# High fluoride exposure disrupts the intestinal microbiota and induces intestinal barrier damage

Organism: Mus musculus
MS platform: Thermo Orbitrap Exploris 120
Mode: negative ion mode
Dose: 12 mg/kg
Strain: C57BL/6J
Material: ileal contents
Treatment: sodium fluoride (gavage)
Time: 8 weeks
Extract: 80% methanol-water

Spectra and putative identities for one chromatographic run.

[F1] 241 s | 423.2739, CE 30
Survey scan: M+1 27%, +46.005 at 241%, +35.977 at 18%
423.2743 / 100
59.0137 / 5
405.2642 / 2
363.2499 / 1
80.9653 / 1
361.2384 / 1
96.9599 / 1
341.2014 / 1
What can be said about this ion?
The ion is C24H39O6-. Likely class: Steroids and steroid derivatives. (p = 1.00)

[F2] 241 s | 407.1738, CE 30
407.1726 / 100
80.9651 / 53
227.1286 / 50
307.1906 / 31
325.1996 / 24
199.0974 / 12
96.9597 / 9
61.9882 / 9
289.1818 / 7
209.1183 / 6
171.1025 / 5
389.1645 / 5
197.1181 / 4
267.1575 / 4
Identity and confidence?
The ion is C18H31O8S-. (p = 0.92)

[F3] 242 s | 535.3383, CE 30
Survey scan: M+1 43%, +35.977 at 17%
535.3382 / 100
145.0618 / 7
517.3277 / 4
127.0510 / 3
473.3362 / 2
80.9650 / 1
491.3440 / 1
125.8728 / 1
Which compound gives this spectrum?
Gln-CA, CC(CCC(=O)NC(CCC(N)=O)C(=O)O)C1CCC2C3C(O)CC4CC(O)CCC4(C)C3CC(O)C12C or a close isomer (C29H48N2O7, [M-H]-). Likely class: Steroids and steroid derivatives. (p = 0.99)

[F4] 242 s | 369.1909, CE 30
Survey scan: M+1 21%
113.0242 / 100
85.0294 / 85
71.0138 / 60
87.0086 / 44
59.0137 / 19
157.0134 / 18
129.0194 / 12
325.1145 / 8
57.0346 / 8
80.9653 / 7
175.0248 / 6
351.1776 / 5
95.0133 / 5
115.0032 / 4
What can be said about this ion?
No annotation.

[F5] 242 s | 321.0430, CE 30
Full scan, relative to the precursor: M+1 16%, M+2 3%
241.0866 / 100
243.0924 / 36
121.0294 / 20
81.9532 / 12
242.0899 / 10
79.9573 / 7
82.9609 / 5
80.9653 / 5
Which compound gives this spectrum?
Ion C15H13O6S-, likely [M-H]- of C15H14O6S; structure open. (p = 0.99).
Candidates for C15H14O6S [M-H]-, with the chance of each: 0.42 O=S(=O)(O)Oc1ccc(C2COc3cc(O)ccc3C2)cc1 | 0.04 O=S(=O)(O)Oc1ccc2c(c1)OCC(c1ccc(O)cc1)C2 (in silico) | 0.54 not listed

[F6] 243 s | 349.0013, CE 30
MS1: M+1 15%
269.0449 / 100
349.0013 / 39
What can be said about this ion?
Ion C15H9O8S-, likely [M-H]- of C15H10O8S; structure open. (p = 0.93)

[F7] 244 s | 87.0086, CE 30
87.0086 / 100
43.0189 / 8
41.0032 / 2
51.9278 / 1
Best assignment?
The ion is C3H3O3-. (p = 1.00)

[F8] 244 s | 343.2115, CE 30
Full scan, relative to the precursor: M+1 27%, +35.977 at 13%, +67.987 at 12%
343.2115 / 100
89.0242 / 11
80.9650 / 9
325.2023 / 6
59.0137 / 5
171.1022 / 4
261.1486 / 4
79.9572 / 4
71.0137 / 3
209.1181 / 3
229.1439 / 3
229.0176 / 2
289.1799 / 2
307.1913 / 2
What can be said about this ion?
Ion C18H31O6-, likely [M-H]- of C18H32O6; structure open. (p = 0.98)

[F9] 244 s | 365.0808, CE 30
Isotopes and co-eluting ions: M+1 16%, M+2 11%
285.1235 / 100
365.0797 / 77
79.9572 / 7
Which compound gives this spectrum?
Ion C16H17N2O6S-, likely [M-H]- of C16H18N2O6S; structure open. (p = 0.96)

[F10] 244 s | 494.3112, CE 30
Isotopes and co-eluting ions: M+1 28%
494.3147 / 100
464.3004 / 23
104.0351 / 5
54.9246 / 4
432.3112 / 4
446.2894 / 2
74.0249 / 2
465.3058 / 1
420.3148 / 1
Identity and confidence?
Formula C27H45NO7, ion [M-H]-. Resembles Ser-CA (C(=O)(CCC(C)C1CCC2C3C(O)CC4CC(O)CCC4(C)C3CC(O)C12C)NC(CO)C(=O)O) but not peak for peak; possibly an isomer. Could also be Ser-aMCA (CC(CCC(=O)NC(CO)C(=O)O)C1CCC2C3C(O)C(O)C4CC(O)CCC4(C)C3CCC12C). (Steroids and steroid derivatives)

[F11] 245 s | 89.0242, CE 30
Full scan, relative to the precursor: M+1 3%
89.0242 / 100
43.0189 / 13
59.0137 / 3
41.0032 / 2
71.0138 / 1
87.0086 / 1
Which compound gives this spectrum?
The ion is C3H5O3-. (p = 1.00)

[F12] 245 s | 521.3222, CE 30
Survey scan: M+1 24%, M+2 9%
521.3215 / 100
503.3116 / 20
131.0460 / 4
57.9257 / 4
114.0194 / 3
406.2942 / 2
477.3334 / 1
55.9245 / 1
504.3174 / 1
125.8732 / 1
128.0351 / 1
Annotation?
The ion is C28H45N2O7-. Likely class: Steroids and steroid derivatives. (p = 1.00)

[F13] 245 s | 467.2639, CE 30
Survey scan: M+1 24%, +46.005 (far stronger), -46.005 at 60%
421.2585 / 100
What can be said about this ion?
The ion is C25H39O8-. (p = 1.00)

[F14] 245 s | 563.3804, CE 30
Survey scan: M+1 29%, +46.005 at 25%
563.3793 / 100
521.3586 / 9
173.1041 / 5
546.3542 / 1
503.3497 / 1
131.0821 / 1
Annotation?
The ion is C30H51N4O6-. Likely class: Steroids and steroid derivatives. (p = 1.00)

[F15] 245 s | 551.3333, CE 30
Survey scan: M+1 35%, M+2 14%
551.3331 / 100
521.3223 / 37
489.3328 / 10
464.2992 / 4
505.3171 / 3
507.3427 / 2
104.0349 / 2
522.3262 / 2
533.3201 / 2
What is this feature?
Ion C29H47N2O8-, likely [M-H]- of C29H48N2O8; structure open. Likely class: Steroids and steroid derivatives. (p = 0.95)

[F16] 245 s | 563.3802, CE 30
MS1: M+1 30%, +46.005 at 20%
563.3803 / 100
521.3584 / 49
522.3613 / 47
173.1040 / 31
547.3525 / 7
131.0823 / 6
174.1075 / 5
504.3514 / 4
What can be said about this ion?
Arg-CA, CC(CCC(=O)NC(CCCNC(=N)N)C(=O)O)C1CCC2C3C(O)CC4CC(O)CCC4(C)C3CC(O)C12C or a close isomer (C30H52N4O6, [M-H]-). Likely class: Steroids and steroid derivatives. (p = 0.91)

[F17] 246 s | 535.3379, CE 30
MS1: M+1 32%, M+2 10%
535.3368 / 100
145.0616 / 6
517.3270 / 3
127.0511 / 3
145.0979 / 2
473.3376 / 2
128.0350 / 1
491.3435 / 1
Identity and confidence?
C29H48N2O7, [M-H]-: Gln-CA or an isomer (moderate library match). CC(CCC(=O)NC(CCC(N)=O)C(=O)O)C1CCC2C3C(O)CC4CC(O)CCC4(C)C3CC(O)C12C The spectrum does not separate it from Gln-aMCA (CC(CCC(=O)NC(CCC(N)=O)C(=O)O)C1CCC2C3C(O)C(O)C4CC(O)CCC4(C)C3CCC12C).

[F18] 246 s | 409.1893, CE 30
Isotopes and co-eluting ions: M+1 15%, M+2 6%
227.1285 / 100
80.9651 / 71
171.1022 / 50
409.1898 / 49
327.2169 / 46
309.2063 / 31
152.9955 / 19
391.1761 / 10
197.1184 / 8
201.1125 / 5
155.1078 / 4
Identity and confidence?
Ion C18H33O8S-, likely [M-H]- of C18H34O8S; structure open. Likely class: Fatty Acyls. (p = 0.98).
Candidates for C18H34O8S [M-H]-, with the chance of each: 0.13 CCCCCC(O)C(CC(=O)C(O)CCCCCCCC(=O)O)S(=O)(=O)O (in silico) | 0.04 CCCCCC1OC1CC(O)C(CCCCCCCC(=O)OO)S(=O)(=O)O | 0.83 not listed

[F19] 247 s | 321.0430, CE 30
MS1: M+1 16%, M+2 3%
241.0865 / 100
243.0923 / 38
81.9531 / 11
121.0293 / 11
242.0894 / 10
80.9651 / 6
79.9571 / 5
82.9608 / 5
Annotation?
Ion C15H13O6S-, likely [M-H]- of C15H14O6S; structure open. (p = 0.99).
Candidates for C15H14O6S [M-H]-, with the chance of each: 0.42 O=S(=O)(O)Oc1ccc(C2COc3cc(O)ccc3C2)cc1 | 0.04 O=S(=O)(O)Oc1ccc2c(c1)OCC(c1ccc(O)cc1)C2 (in silico) | 0.54 not listed

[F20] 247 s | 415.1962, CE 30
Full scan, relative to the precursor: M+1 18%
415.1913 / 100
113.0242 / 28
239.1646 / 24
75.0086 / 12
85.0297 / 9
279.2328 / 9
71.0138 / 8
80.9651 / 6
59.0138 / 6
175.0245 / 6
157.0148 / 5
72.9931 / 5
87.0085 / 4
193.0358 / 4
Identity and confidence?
No confident match or formula.
